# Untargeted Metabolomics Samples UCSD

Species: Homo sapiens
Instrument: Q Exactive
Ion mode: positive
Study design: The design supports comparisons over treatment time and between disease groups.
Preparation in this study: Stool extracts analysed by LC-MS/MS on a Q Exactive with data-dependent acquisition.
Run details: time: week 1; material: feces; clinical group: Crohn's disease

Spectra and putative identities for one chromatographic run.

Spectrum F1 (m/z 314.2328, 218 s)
**Intense (over 30%)** 85.028 [C4H5O2+]; 241.097; 283.107; 314.233 [precursor]
**Moderate (10 to 30%)** 255.112; 255.159 [C14H23O4+ loss of C3H9N]
**Faint (up to 10%)** 60.081 [C3H10N+]; 69.070 [C5H9+]; 81.070 [C6H9+]; 86.032; 90.977; 91.891; 95.086 [C7H11+]; 153.128 [C10H17O+]; 226.074; 229.097; 240.089; 297.123
Interpretation: acylcarnitine; CAR 10:1; C17H31NO4; [M+H]+. Double-bond position and branching are not determined.

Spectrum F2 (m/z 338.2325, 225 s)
**Intense (over 30%)** 85.028 [C4H5O2+]; 338.232 [precursor]
**Moderate (10 to 30%)** 149.133 [C11H17+]; 279.159 [C16H23O4+ loss of C3H9N]
**Faint (up to 10%)** 60.081 [C3H10N+]; 79.054 [C6H7+]; 81.070; 86.032; 93.070 [C7H9+]; 107.086; 144.102; 157.050; 177.128 [C12H17O+]; 209.078
Interpretation: CAR 12:3, C19H31NO4, [M+H]+; acylcarnitine by its class-specific fragments.

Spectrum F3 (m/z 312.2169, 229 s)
**Intense (over 30%)** 85.028 [C4H5O2+]; 253.143 [C14H21O4+ loss of C3H9N]; 312.217 [precursor]
**Moderate (10 to 30%)** 123.117 [C9H15+]; 151.112 [C10H15O+]; 169.122 [C10H17O2+]
**Faint (up to 10%)** 60.081 [C3H10N+]; 67.055; 81.070 [C6H9+]; 86.032; 95.049; 130.065 [C9H8N+]; 254.147
Interpretation: CAR 10:2, C17H29NO4, [M+H]+; acylcarnitine by its class-specific fragments.

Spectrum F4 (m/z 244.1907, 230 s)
**Intense (over 30%)** 226.180 [C13H24NO2+ loss of H2O]
**Moderate (10 to 30%)** 81.070 [C6H9+]; 163.148 [C12H19+ loss of CH7NO3]; 180.175 [C12H22N+ loss of CH2O2 + H2O]; 208.170 [C13H22NO+ loss of 2 H2O]; 227.183
**Faint (up to 10%)** 57.070; 83.086 [C6H11+]; 93.070 [C7H9+]; 95.085 [C7H11+]; 97.101 [C7H13+]; 107.086 [C8H11+]; 111.081; 121.101 [C9H13+]; 173.133 [C13H17+ loss of H9NO3]; 181.159 [C12H21O+ loss of CH5NO2]; 198.185 [C12H24NO+ loss of CH2O2]; 226.216
Interpretation: C13H26NO3+; most likely C13H25NO3 as [M+H]+. No structure assigned. Class: Fatty Acyls.
Ranked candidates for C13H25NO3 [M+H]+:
13-amino-13-oxotridecanoic acid, NC(=O)CCCCCCCCCCCC(=O)O (in silico) 0.21
something else 0.79

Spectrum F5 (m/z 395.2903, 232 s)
**Intense (over 30%)** 70.065 [C4H8N+]; 87.092 [C4H11N2+]; 359.269 [C22H35N2O2+ loss of 2 H2O]; 377.280 [C22H37N2O3+ loss of H2O]; 395.290 [precursor]
**Moderate (10 to 30%)** 88.076 [C4H10NO+]; 330.242 [C21H32NO2+ loss of CH7NO2]; 378.283
**Faint (up to 10%)** 67.055 [C5H7+]; 69.070 [C5H9+]; 81.070 [C6H9+]; 91.891; 109.101 [C8H13+]; 175.075 [C11H11O2+]; 245.190 [C17H25O+]; 348.254 [C21H34NO3+ loss of CH5NO]; 360.253 [C22H34NO3+ loss of H2O + NH3]; 360.274
Interpretation: C22H39N2O4+; most likely C22H38N2O4 as [M+H]+. No structure assigned.

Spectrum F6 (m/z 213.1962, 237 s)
**Intense (over 30%)** 73.040 [C2H5N2O+]; 170.190 [C11H24N+ loss of HNCO]; 213.196 [precursor]
**Moderate (10 to 30%)** 55.055 [C4H7+]; 69.070 [C5H9+]; 83.086 [C6H11+]; 88.076 [C4H10NO+]; 97.101 [C7H13+]
**Faint (up to 10%)** 61.040; 81.070 [C6H9+]; 82.945; 95.086 [C7H11+]; 107.086 [C8H11+]; 111.117 [C8H15+]; 121.101 [C9H13+ loss of C3H12N2O]; 127.969; 149.133 [C11H17+ loss of CH8N2O]; 171.194
Interpretation: C12H25N2O+; most likely C12H24N2O as [M+H]+. No structure assigned.
Ranked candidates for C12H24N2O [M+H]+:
C=CCCCCCCCCCNC(N)=O (in silico) 0.20
5-nonyl-4,5-dihydro-1,3-oxazol-2-amine, CCCCCCCCCC1CN=C(N)O1 0.05
something else 0.75

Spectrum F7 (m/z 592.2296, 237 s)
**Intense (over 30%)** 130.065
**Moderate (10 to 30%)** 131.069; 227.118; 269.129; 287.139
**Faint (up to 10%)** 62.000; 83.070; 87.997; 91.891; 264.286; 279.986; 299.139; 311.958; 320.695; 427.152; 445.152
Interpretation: Unassigned.

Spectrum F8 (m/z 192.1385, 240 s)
**Intense (over 30%)** 107.960; 119.049 [C8H7O+ loss of C4H11N]; 128.019; 192.138 [precursor]
**Moderate (10 to 30%)** 110.009; 151.950
**Faint (up to 10%)** 59.050; 100.024; 100.076 [C5H10NO+ loss of C7H8]; 120.053; 129.020; 130.017; 135.044; 146.030
Interpretation: Composition C12H18NO+; not identified further. Class: Benzene and substituted derivatives.

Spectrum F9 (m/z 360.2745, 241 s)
**Intense (over 30%)** 85.028 [C4H5O2+]; 360.274 [precursor]
**Moderate (10 to 30%)** 60.081 [C3H10N+]; 72.081 [C4H10N+]
**Faint (up to 10%)** 81.070 [C6H9+]; 83.086; 86.032; 91.890; 95.086 [C7H11+]; 97.065 [C6H9O+]; 107.086; 144.102 [C7H14NO2+]; 145.050 [C6H9O4+]; 163.148; 181.158; 283.191 [C16H27O4+ loss of C3H11NO]; 324.289; 341.315
Interpretation: CAR 12:0;O, C19H37NO5, [M+H]+; acylcarnitine by its class-specific fragments. The places of the oxygens and of any double bond are not determined.

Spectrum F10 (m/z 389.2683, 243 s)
**Intense (over 30%)** 149.023 [C8H5O3+]
**Moderate (10 to 30%)** 57.070 [C4H9+]; 71.086 [C5H11+]; 85.029 [C4H5O2+]; 167.034 [C8H7O4+]; 335.237 [C24H31O+ loss of 3 H2O]; 353.248 [C24H33O2+ loss of 2 H2O]
**Faint (up to 10%)** 89.060; 95.086 [C7H11+]; 107.086 [C8H11+]; 133.086; 133.101 [C10H13+]; 159.117 [C12H15+]; 253.159; 271.169 [C18H23O2+]; 354.251; 371.258 [C24H35O3+ loss of H2O]; 389.268 [precursor]
Interpretation: Composition C24H37O4+; not identified further.

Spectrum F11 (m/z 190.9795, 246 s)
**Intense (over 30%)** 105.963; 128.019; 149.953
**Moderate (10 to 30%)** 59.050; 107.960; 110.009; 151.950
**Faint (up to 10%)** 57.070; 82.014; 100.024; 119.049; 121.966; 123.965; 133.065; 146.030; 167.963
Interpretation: Unassigned.

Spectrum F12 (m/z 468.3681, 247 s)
**Intense (over 30%)** 109.101 [C8H13+]; 145.101 [C11H13+]; 297.221; 379.299 [C27H39O+ loss of H11NO4]; 397.310 [C27H41O2+ loss of H9NO3]; 415.320 [C27H43O3+ loss of 2 H2O + NH3]
**Moderate (10 to 30%)** 81.070 [C6H9+]; 95.085 [C7H11+]; 121.101 [C9H13+]; 169.101 [C13H13+]; 171.117 [C13H15+]; 225.164 [C17H21+]; 251.179 [C19H23+]; 253.195 [C19H25+]; 279.210; 361.289; 380.303; 398.313
Interpretation: C27H50NO5+; most likely C27H46O5 as [M+NH4]+. No structure assigned.

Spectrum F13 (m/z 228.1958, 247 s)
**Intense (over 30%)** 81.070 [C6H9+]; 83.086 [C6H11+]; 95.085 [C7H11+]; 97.101 [C7H13+]; 109.101 [C8H13+]; 175.148 [C13H19+ loss of 2 H2O + NH3]
**Moderate (10 to 30%)** 55.055 [C4H7+]; 67.055 [C5H7+]; 69.070 [C5H9+]; 93.070 [C7H9+]; 107.086 [C8H11+]; 111.081 [C7H11O+]; 119.086 [C9H11+]; 133.101 [C10H13+ loss of C3H13NO2]; 147.117 [C11H15+ loss of C2H11NO2]; 151.148 [C11H19+ loss of C2H7NO2]; 193.159 [C13H21O+ loss of H2O + NH3]; 228.196 [precursor]
Interpretation: Composition C13H26NO2+; not identified further.

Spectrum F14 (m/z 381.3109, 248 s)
**Intense (over 30%)** 72.081 [C4H10N+]; 346.274 [C22H36NO2+ loss of H2O + NH3]; 363.300 [C22H39N2O2+ loss of H2O]
**Moderate (10 to 30%)** 69.070 [C5H9+]; 151.076 [C9H11O2+]; 163.075 [C10H11O2+]; 275.200; 292.227 [C18H30NO2+ loss of C4H11NO]; 364.304; 381.311 [precursor]
**Faint (up to 10%)** 83.086 [C6H11+]; 149.096 [C10H13O+]; 165.091 [C10H13O2+]; 175.112 [C12H15O+]; 247.205 [C17H27O+]; 257.190; 293.230; 347.277
Interpretation: C22H41N2O3+; most likely C22H40N2O3 as [M+H]+. No structure assigned.

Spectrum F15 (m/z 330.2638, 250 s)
**Intense (over 30%)** 85.028 [C4H5O2+]; 330.264 [precursor]
**Moderate (10 to 30%)** 295.227 [C18H31O3+ loss of H2O + NH3]
**Faint (up to 10%)** 57.070; 60.081 [C3H10N+]; 67.055; 71.086 [C5H11+]; 80.948; 85.101 [C6H13+]; 90.977; 95.085; 113.096 [C7H13O+]; 121.101 [C9H13+]; 147.117 [C11H15+]; 165.128 [C11H17O+]; 271.190 [C15H27O4+ loss of C3H9N]; 277.216 [C18H29O2+ loss of 2 H2O + NH3]; 313.156
Interpretation: [M+H]+ of CAR 11:0, C18H35NO4 (rule-based lipid annotation).

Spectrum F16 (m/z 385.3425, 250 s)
**Intense (over 30%)** 72.081 [C4H10N+]; 85.028 [C4H5O2+]; 350.305 [C22H40NO2+ loss of H2O + NH3]; 367.332 [C22H43N2O2+ loss of H2O]; 385.343 [precursor]
**Moderate (10 to 30%)** 67.055 [C5H7+]; 81.070 [C6H9+]; 83.086 [C6H11+]; 90.977; 93.070 [C7H9+]; 95.085 [C7H11+]; 119.086 [C9H11+]; 121.102 [C9H13+]; 135.117 [C10H15+]; 145.101 [C11H13+]; 253.195; 351.310; 368.336
Interpretation: C22H45N2O3+; most likely C22H44N2O3 as [M+H]+. No structure assigned.

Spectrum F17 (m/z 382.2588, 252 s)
**Intense (over 30%)** 81.070 [C6H9+]; 85.028 [C4H5O2+]; 95.086 [C7H11+]; 382.259 [precursor]
**Moderate (10 to 30%)** 60.081 [C3H10N+]; 67.055 [C5H7+]; 109.101 [C8H13+]; 144.102 [C7H14NO2+]; 162.112 [C7H16NO3+]; 179.143 [C12H19O+]
**Faint (up to 10%)** 69.070 [C5H9+]; 90.977; 107.086 [C8H11+]; 119.086 [C9H11+]; 121.101 [C9H13+]; 137.133 [C10H17+]; 161.132 [C12H17+]; 163.148 [C12H19+]
Interpretation: Level 3: CAR 14:3;O | C21H35NO5 | [M+H]+.

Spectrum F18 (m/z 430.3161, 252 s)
**Intense (over 30%)** 85.028 [C4H5O2+]; 430.316 [precursor]
**Moderate (10 to 30%)** 60.081 [C3H10N+]; 90.977; 91.892; 95.085 [C7H11+]; 121.101 [C9H13+]; 158.964; 226.952; 287.222 [C16H31O4+]
**Faint (up to 10%)** 67.054 [C5H7+]; 81.070 [C6H9+]; 89.060; 109.102 [C8H13+]; 119.086 [C9H11+]; 135.117 [C10H15+]; 205.195 [C15H25+]; 269.211 [C16H29O3+]
Interpretation: Level 3: CAR 16:1;O2 | C23H43NO6 | [M+H]+.

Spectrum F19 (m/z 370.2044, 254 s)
**Intense (over 30%)** 105.070 [C8H9+]; 119.086 [C9H11+]; 122.027 [C3H8NO2S+]; 132.012 [C4H6NO2S+]; 133.101 [C10H13+]; 189.164 [C14H21+]; 310.183 [C17H28NO2S+ loss of C2H4O2]; 324.199 [C18H30NO2S+ loss of CH2O2]; 370.204 [precursor]
**Moderate (10 to 30%)** 67.055 [C5H7+]; 79.054 [C6H7+]; 81.070 [C6H9+]; 91.054 [C7H7+]; 93.070 [C7H9+]; 95.085 [C7H11+]; 116.071 [C5H10NO2+]; 123.117 [C9H15+]; 147.117 [C11H15+]
Interpretation: C19H32NO4S+; most likely C19H31NO4S as [M+H]+. No structure assigned.
Ranked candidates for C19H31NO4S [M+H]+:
CCCCCCCC=CC=CC=CC(CC(=O)O)SCC(N)C(=O)O (in silico) 0.14
something else 0.86

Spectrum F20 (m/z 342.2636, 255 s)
**Intense (over 30%)** 85.028 [C4H5O2+]; 342.264 [precursor]
**Moderate (10 to 30%)** 60.081 [C3H10N+]
**Faint (up to 10%)** 86.032; 163.148; 181.159 [C12H21O+]; 187.037; 240.232 [C15H30NO+]; 283.190 [C16H27O4+ loss of C3H9N]
Interpretation: Fragments are those of a acylcarnitine. Mass fits CAR 12:1, C19H35NO4, as [M+H]+.

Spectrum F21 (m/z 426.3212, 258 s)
**Intense (over 30%)** 355.263 [C24H35O2+ loss of H9NO3]; 373.274 [C24H37O3+ loss of 2 H2O + NH3]
**Moderate (10 to 30%)** 356.266
**Faint (up to 10%)** 107.086 [C8H11+]; 145.101 [C11H13+]; 147.117 [C11H15+]; 159.117 [C12H15+]; 199.148 [C15H19+]; 209.133 [C16H17+]; 213.164 [C16H21+]; 227.143 [C16H19O+]; 227.179 [C17H23+]; 245.154; 319.242; 337.253 [C24H33O+ loss of H11NO4]; 374.277
Interpretation: [M+NH4]+ of cholic acid (C24H40O5); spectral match. C12C(O)CC3CC(O)CCC3(C)C1CC(O)C1(C)C(C(C)CCC(=O)O)CCC21

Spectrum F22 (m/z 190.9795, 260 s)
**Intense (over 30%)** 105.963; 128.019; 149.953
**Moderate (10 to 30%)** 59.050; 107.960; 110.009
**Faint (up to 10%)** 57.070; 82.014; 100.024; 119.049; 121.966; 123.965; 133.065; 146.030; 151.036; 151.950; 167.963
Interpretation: No annotation.

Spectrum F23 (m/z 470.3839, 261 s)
**Intense (over 30%)** 381.315 [C27H41O+ loss of H11NO4]; 382.318; 399.326 [C27H43O2+ loss of H9NO3]; 417.336 [C27H45O3+ loss of 2 H2O + NH3]
**Moderate (10 to 30%)** 81.070 [C6H9+]; 107.086 [C8H11+]; 109.101 [C8H13+]; 145.101 [C11H13+]; 159.117 [C12H15+]; 213.164 [C16H21+]; 253.195 [C19H25+]; 255.211 [C19H27+]; 363.305; 400.329; 418.340
**Faint (up to 10%)** 95.086 [C7H11+]; 147.117 [C11H15+]; 227.179 [C17H23+]
Interpretation: C27H52NO5+; most likely C27H48O5 as [M+NH4]+. No structure assigned. Class: Steroids and steroid derivatives.
Ranked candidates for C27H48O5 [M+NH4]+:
5beta-Bufol, CC(CCCC(C)(O)CO)C1CCC2C3C(O)CC4CC(O)CCC4(C)C3CC(O)C12C 0.14
5b-Cholestane-3a,7a,12a,24,25-pentol, CC(CCC(O)C(C)(C)O)C1CCC2C3C(O)CC4CC(O)CCC4(C)C3CC(O)C12C 0.08
5b-Cholestane-3a,7a,12a,23R,25-pentol, CC(CC(O)CC(C)(C)O)C1CCC2C3C(O)CC4CC(O)CCC4(C)C3CC(O)C12C 0.05
5beta-cholestane-3alpha,7alpha,12alpha,24,26-pentol, CC(CO)C(O)CCC(C)C1CCC2C3C(O)CC4CC(O)CCC4(C)C3CC(O)C12C 0.04
something else 0.69

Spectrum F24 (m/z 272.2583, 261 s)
**Intense (over 30%)** 254.248 [C16H32NO+ loss of H2O]; 272.258 [precursor]
**Moderate (10 to 30%)** 90.977; 100.076; 254.211; 255.251
**Faint (up to 10%)** 62.982; 70.065; 71.086 [C5H11+]; 81.070 [C6H9+]; 84.960; 86.060; 88.076; 95.085 [C7H11+]; 106.086; 192.911; 220.906; 256.263
Interpretation: Composition C16H34NO2+; not identified further.

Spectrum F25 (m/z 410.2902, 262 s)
**Intense (over 30%)** 85.028 [C4H5O2+]; 410.290 [precursor]
**Moderate (10 to 30%)** 60.081 [C3H10N+]; 145.050 [C6H9O4+]; 271.227 [C16H31O3+]
**Faint (up to 10%)** 67.055; 72.081 [C4H10N+]; 81.070 [C6H9+]; 95.085 [C7H11+]; 109.101; 119.086 [C9H11+]; 123.117; 133.102 [C10H13+]; 144.102 [C7H14NO2+]; 189.164; 355.263; 356.266
Interpretation: CAR 16:3;O, C23H39NO5, [M+H]+; acylcarnitine by its class-specific fragments. The places of the oxygens and of any double bond are not determined.

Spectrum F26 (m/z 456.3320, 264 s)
**Intense (over 30%)** 85.028 [C4H5O2+]; 456.332 [precursor]
**Moderate (10 to 30%)** 60.081 [C3H10N+]; 81.070 [C6H9+]; 93.070 [C7H9+]; 95.086 [C7H11+]; 121.101 [C9H13+]; 135.117 [C10H15+]; 277.216 [C18H29O2+]
**Faint (up to 10%)** 67.055 [C5H7+]; 69.070 [C5H9+]; 86.032; 107.086 [C8H11+]; 109.101 [C8H13+]; 144.102 [C7H14NO2+]; 149.132 [C11H17+]; 161.133 [C12H17+]; 162.112 [C7H16NO3+]
Interpretation: Fragments are those of a acylcarnitine. Mass fits CAR 18:2;O2, C25H45NO6, as [M+H]+.

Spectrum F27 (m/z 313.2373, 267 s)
**Intense (over 30%)** 57.070 [C4H9+]; 81.070 [C6H9+]; 85.101 [C6H13+]; 90.977; 93.070 [C7H9+]; 95.086 [C7H11+]; 113.096 [C7H13O+]; 121.101 [C9H13+]; 248.900; 277.216 [C18H29O2+ loss of 2 H2O]; 295.227 [C18H31O3+ loss of H2O]
**Moderate (10 to 30%)** 67.055 [C5H7+]; 69.070 [C5H9+]; 99.080 [C6H11O+]; 107.086 [C8H11+]; 139.112 [C9H15O+]; 155.107 [C9H15O2+]; 165.127 [C11H17O+]
Interpretation: Composition C18H33O4+; not identified further.
Ranked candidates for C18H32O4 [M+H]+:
10,12-dioxooctadecanoic acid, CCCCCCC(=O)CC(=O)CCCCCCCCC(=O)O 0.13
something else 0.87

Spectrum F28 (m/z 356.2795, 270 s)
**Intense (over 30%)** 85.028 [C4H5O2+]; 356.279 [precursor]
**Moderate (10 to 30%)** 60.081 [C3H10N+]; 97.101 [C7H13+]; 297.206 [C17H29O4+ loss of C3H9N]
**Faint (up to 10%)** 55.055 [C4H7+]; 69.070 [C5H9+]; 83.086 [C6H11+]; 86.032; 90.977; 111.117 [C8H15+]; 144.102; 177.164 [C13H21+]; 195.175 [C13H23O+]
Interpretation: CAR 13:1, C20H37NO4, [M+H]+; acylcarnitine by its class-specific fragments.

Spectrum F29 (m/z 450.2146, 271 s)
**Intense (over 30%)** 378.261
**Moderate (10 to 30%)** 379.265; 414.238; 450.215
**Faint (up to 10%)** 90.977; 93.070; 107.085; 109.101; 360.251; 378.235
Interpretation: No annotation.
